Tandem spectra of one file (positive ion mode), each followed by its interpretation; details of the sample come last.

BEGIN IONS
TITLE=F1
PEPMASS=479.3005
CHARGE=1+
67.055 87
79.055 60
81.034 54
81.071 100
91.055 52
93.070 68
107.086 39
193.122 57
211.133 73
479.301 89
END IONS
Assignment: The ion is C27H43O7+. CE 27.5.
Peak formulas, by exact mass: 67.055: C5H7+; 79.055: C6H7+; 81.034: C5H5O+; 81.071: C6H9+; 91.055: C7H7+; 93.070: C7H9+; 107.086: C8H11+; 193.122: C12H17O2+; 211.133: C12H19O3+; 479.301: C27H43O7+ precursor

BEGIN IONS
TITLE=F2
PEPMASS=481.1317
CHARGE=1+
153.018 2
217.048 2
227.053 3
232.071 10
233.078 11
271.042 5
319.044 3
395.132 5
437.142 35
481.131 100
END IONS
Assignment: C20H26NaO12+; most likely C20H26O12 as [M+Na]+. No structure assigned. CE 27.5.
Peak formulas, by exact mass: 153.018: C7H5O4+; 217.048: C10H10NaO4+; 227.053: C8H12NaO6+; 232.071: C11H13NaO4+•; 233.078: C11H14NaO4+; 271.042: C9H12NaO8+; 395.132: C17H24NaO9+; 437.142: C19H26NaO10+; 481.131: C20H26NaO12+ precursor

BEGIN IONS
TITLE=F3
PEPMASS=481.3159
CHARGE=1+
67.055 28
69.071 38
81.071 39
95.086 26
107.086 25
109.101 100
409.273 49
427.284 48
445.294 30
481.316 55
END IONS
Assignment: Best formula C27H44O7 as [M+H]+; not identified further. CE 27.5.
Peak formulas, by exact mass: 67.055: C5H7+; 69.071: C5H9+; 81.071: C6H9+; 95.086: C7H11+; 107.086: C8H11+; 109.101: C8H13+; 409.273: C27H37O3+; 427.284: C27H39O4+; 445.294: C27H41O5+; 481.316: C27H45O7+ precursor

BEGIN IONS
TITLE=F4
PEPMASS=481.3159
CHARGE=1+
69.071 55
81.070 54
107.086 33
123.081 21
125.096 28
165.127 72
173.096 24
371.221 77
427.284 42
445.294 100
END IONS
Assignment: The ion is C27H45O7+. CE 27.5.
Peak formulas, by exact mass: 69.071: C5H9+; 81.070: C6H9+; 107.086: C8H11+; 123.081: C8H11O+; 125.096: C8H13O+; 165.127: C11H17O+; 173.096: C12H13O+; 427.284: C27H39O4+; 445.294: C27H41O5+
Candidates for C27H44O7 [M+H]+, with the chance of each: 12% Ecdysterone, CC(C)(O)CCC(O)C(C)(O)C1CCC2(O)C3=CC(=O)C4CC(O)C(O)CC4(C)C3CCC12C; 88% other

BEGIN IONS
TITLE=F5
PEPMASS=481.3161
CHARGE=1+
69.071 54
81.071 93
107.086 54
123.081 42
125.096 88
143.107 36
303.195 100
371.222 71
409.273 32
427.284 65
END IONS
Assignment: Level 4: C27H44O7 | [M+H]+. CE 27.5.
Peak formulas, by exact mass: 69.071: C5H9+; 81.071: C6H9+; 107.086: C8H11+; 123.081: C8H11O+; 125.096: C8H13O+; 143.107: C8H15O2+; 303.195: C19H27O3+; 409.273: C27H37O3+; 427.284: C27H39O4+

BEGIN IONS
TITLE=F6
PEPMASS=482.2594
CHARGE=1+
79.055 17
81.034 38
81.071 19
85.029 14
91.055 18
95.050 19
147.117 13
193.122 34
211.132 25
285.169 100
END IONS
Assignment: C21H40NO11+; most likely C21H36O11 as [M+NH4]+. No structure assigned. CE 27.5.
Peak formulas, by exact mass: 79.055: C6H7+; 81.034: C5H5O+; 81.071: C6H9+; 85.029: C4H5O2+; 91.055: C7H7+; 95.050: C6H7O+; 147.117: C11H15+; 193.122: C12H17O2+; 211.132: C12H19O3+; 285.169: C15H25O5+

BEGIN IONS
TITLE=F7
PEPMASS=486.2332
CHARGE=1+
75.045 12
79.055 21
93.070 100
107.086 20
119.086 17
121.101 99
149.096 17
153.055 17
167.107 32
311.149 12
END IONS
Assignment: C23H36NO10+; most likely C23H32O10 as [M+NH4]+. No structure assigned. Class: Saccharolipids. CE 27.5.
Peak formulas, by exact mass: 75.045: C3H7O2+; 79.055: C6H7+; 93.070: C7H9+; 107.086: C8H11+; 119.086: C9H11+; 121.101: C9H13+; 149.096: C10H13O+; 153.055: C8H9O3+; 167.107: C10H15O2+; 311.149: C16H23O6+

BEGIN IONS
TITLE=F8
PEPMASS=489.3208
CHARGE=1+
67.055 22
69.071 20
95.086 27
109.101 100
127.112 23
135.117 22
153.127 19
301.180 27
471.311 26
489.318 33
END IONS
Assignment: The ion is C29H45O6+. CE 27.5.
Peak formulas, by exact mass: 67.055: C5H7+; 69.071: C5H9+; 95.086: C7H11+; 109.101: C8H13+; 127.112: C8H15O+; 135.117: C10H15+; 153.127: C10H17O+; 301.180: C19H25O3+; 471.311: C29H43O5+; 489.318: C29H45O6+ precursor

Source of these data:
Species named by the depositors: Stachyurus yunnanensis
Acquired on: Q Exactive
Study: Reference metabolome of Stachyurus yunnanensis, several tissues, redundant spectra removed
